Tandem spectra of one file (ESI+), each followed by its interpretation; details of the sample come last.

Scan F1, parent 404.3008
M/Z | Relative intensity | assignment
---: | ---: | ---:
83.0494 | 125 | C5H7O+
83.0857 | 54 | C6H11+
95.0857 | 54 | C7H11+
97.0650 | 102 | C6H9O+
101.0599 | 174 | C5H9O2+
109.1013 | 51 | C8H13+
111.0442 | 999 | C6H7O2+
111.0805 | 40 | C7H11O+
115.0755 | 470 | C6H11O2+
129.0547 | 399 | C6H9O3+
135.1170 | 45 | C10H15+
143.0704 | 717 | C7H11O3+
147.0655 | 81 | C6H11O4+
161.0811 | 685 | C7H13O4+
189.1122 | 65 | C9H17O4+
191.1796 | 85 | C14H23+
209.1905 | 109 | C14H25O+
227.2007 | 91 | C14H27O2+
241.2162 | 57 | C15H29O2+
337.2377 | 47 | C20H33O4+
ID: Likely formula C21H38O6 ([M+NH4]+, ion C21H42NO6+). (p = 0.99). RT = 10.6 min

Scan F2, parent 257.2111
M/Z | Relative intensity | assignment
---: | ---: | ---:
81.0702 | 327 | C6H9+
83.0858 | 348 | C6H11+
93.0700 | 52 | C7H9+
95.0857 | 606 | C7H11+
97.1014 | 260 | C7H13+
107.0857 | 97 | C8H11+
109.1013 | 471 | C8H13+
111.0807 | 59 | C7H11O+
111.1171 | 44 | C8H15+
115.1120 | 42 | C7H15O+
119.0859 | 47 | C9H11+
121.1014 | 46 | C9H13+
123.1170 | 255 | C9H15+
133.1013 | 95 | C10H13+
137.1326 | 44 | C10H17+
147.1171 | 67 | 
149.1327 | 53 | 
179.1797 | 202 | C13H23+
189.1640 | 257 | C14H21+
197.1901 | 87 | C13H25O+
207.1748 | 95 | C14H23O+
225.1853 | 89 | C14H25O2+
243.1957 | 999 | C14H27O3+
ID: Composition C15H29O3+; not identified further. (p = 1.00). RT = 10.5 min

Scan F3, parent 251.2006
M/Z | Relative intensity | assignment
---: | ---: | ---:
81.0702 | 301 | C6H9+
85.0650 | 107 | C5H9O+
93.0703 | 178 | C7H9+
95.0857 | 452 | C7H11+
105.0701 | 274 | C8H9+
107.0856 | 249 | C8H11+
109.1013 | 322 | C8H13+
119.0860 | 232 | C9H11+
121.1015 | 260 | C9H13+
123.1167 | 146 | C9H15+
133.1015 | 307 | C10H13+
135.1168 | 213 | C10H15+
137.1327 | 177 | C10H17+
145.1012 | 205 | 
149.0239 | 145 | 
149.1326 | 134 | C11H17+
159.1172 | 400 | 
161.1329 | 160 | C12H17+
163.1121 | 197 | C11H15O+
173.1328 | 143 | C13H17+
175.1484 | 912 | C13H19+
177.1271 | 159 | C12H17O+
191.1797 | 841 | C14H23+
201.1639 | 595 | C15H21+
215.1802 | 187 | C16H23+
219.1746 | 785 | C15H23O+
233.1901 | 355 | C16H25O+
251.2012 | 999 | C16H27O2+ (precursor)
ID: Composition C16H27O2+; not identified further. (p = 1.00). RT = 10.5 min

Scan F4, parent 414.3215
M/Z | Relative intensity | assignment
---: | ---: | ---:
87.0442 | 330 | C4H7O2+
89.0599 | 225 | 
93.0700 | 91 | C7H9+
119.0493 | 73 | C8H7O+
121.0649 | 999 | C8H9O+
133.0860 | 319 | 
135.0804 | 68 | C9H11O+
135.1168 | 40 | C10H15+
147.0806 | 156 | C10H11O+
149.0963 | 60 | C10H13O+
161.0963 | 189 | C11H13O+
163.1119 | 92 | C11H15O+
165.0912 | 272 | C10H13O2+
177.1278 | 51 | C12H17O+
181.1225 | 288 | C11H17O2+
205.1225 | 61 | C13H17O2+
209.1174 | 444 | C12H17O3+
227.1283 | 62 | C12H19O4+
233.1902 | 656 | 
249.1486 | 182 | 
267.1590 | 83 | 
277.2160 | 266 | 
285.1694 | 839 | C15H25O5+
321.2425 | 101 | C20H33O3+
347.2583 | 89 | C22H35O3+
397.2953 | 321 | C23H41O5+
ID: Likely formula C23H40O5 ([M+NH4]+, ion C23H44NO5+). (p = 1.00). RT = 10.6 min

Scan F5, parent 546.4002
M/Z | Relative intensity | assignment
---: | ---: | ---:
87.0442 | 401 | C4H7O2+
89.0599 | 484 | 
121.0649 | 372 | C8H9O+
131.0704 | 211 | C6H11O3+
133.0860 | 341 | 
135.0805 | 70 | C9H11O+
147.0806 | 250 | C10H11O+
147.1013 | 57 | C7H15O3+
149.0964 | 103 | C10H13O+
163.1118 | 76 | C11H15O+
165.0913 | 276 | C10H13O2+
167.1067 | 59 | C10H15O2+
175.0969 | 128 | C8H15O4+
177.1121 | 80 | 
191.1067 | 73 | C12H15O2+
209.1177 | 65 | C12H17O3+
233.1902 | 583 | C16H25O+
235.1331 | 62 | C14H19O3+
255.1587 | 68 | C14H23O4+
259.2058 | 83 | C18H27O+
277.2160 | 999 | C18H29O2+
313.2003 | 85 | C17H29O5+
321.2425 | 97 | 
399.2381 | 141 | 
447.3456 | 54 | 
511.3647 | 58 | C29H51O7+
529.3741 | 201 | C29H53O8+
546.4000 | 90 | C29H56NO8+ (precursor)
ID: Likely formula C29H52O8 ([M+NH4]+, ion C29H56NO8+). (p = 0.99). RT = 10.5 min

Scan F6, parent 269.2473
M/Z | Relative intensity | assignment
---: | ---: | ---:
81.0702 | 274 | C6H9+
83.0858 | 285 | C6H11+
85.0650 | 138 | C5H9O+
93.0701 | 89 | C7H9+
95.0857 | 478 | C7H11+
97.1013 | 210 | C7H13+
99.0806 | 61 | C6H11O+
107.0857 | 220 | C8H11+
109.1013 | 999 | C8H13+
111.1170 | 246 | C8H15+
121.1013 | 254 | C9H13+
123.1169 | 717 | C9H15+
125.0964 | 57 | C8H13O+
127.1119 | 226 | C8H15O+
135.1170 | 233 | C10H15+
137.1326 | 412 | C10H17+
149.1328 | 287 | 
151.1483 | 146 | C11H19+
163.1484 | 219 | 
165.1641 | 55 | C12H21+
177.1641 | 142 | 
191.1795 | 302 | C14H23+
193.1952 | 83 | C14H25+
209.1330 | 54 | 
227.1432 | 52 | 
233.2264 | 204 | C17H29+
237.1860 | 85 | 
269.2485 | 177 | C17H33O2+ (precursor)
ID: Likely formula C17H32O2 ([M+H]+, ion C17H33O2+). (p = 0.83). RT = 10.5 min

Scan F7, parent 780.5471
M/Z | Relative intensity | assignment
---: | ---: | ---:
87.0442 | 822 | C4H7O2+
89.0599 | 737 | C4H9O2+
91.0543 | 96 | C7H7+
95.0492 | 70 | C6H7O+
109.0651 | 67 | C7H9O+
121.0650 | 398 | C8H9O+
131.0703 | 297 | C6H11O3+
133.0860 | 643 | C6H13O3+
147.0806 | 459 | C10H11O+
149.0967 | 269 | C10H13O+
159.1171 | 74 | C12H15+
163.1124 | 61 | C11H15O+
165.0911 | 218 | C10H13O2+
173.1184 | 64 | C9H17O3+
175.0975 | 306 | C8H15O4+
175.1109 | 64 | 
177.1128 | 196 | C8H17O4+
184.0730 | 88 | 
191.1062 | 67 | C12H15O2+
209.1166 | 61 | C12H17O3+
219.1229 | 59 | C10H19O5+
233.1898 | 638 | C16H25O+
247.2051 | 60 | C17H27O+
259.2061 | 65 | C18H27O+
277.2163 | 999 | C18H29O2+
321.2416 | 61 | C20H33O3+
447.3480 | 74 | 
780.5478 | 167 | C40H78NO13+ (precursor)
ID: Likely formula C40H74O13 ([M+NH4]+, ion C40H78NO13+). (p = 0.90). RT = 10.6 min

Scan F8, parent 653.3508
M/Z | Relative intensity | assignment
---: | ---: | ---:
81.0703 | 23 | C6H9+
93.0700 | 45 | C7H9+
95.0855 | 30 | C7H11+
97.0654 | 24 | C6H9O+
97.1013 | 37 | C7H13+
105.0703 | 27 | C8H9+
107.0860 | 34 | C8H11+
109.0652 | 30 | C7H9O+
109.1013 | 23 | C8H13+
119.0858 | 31 | C9H11+
121.0648 | 23 | C8H9O+
121.1015 | 32 | C9H13+
123.0805 | 38 | C8H11O+
125.0963 | 81 | C8H13O+
133.0862 | 23 | C6H13O3+
133.1017 | 34 | C10H13+
135.0806 | 32 | C9H11O+
143.0862 | 32 | C11H11+
145.1013 | 32 | C11H13+
151.0757 | 33 | C9H11O2+
157.1014 | 25 | C12H13+
163.1110 | 24 | C11H15O+
171.1160 | 23 | 
184.0721 | 24 | 
225.1104 | 97 | C10H18NaO4+
451.2316 | 155 | 
465.2443 | 142 | 
653.3521 | 999 | C32H54NaO12+ (precursor)
ID: Likely formula C32H54O12 ([M+Na]+, ion C32H54NaO12+). Another ion of the same compound would help confirm this. (p = 0.93). RT = 10.5 min

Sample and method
Source given for the study: environmental samples
Acquired on: Q-Exactive
Preparation in this study: Dissolved organic matter extracts analysed by untargeted LC-MS/MS on a Q-Exactive instrument.
This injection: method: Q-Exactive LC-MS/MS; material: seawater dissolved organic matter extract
Dataset: DOM Scripps Pier - 02162016
Repository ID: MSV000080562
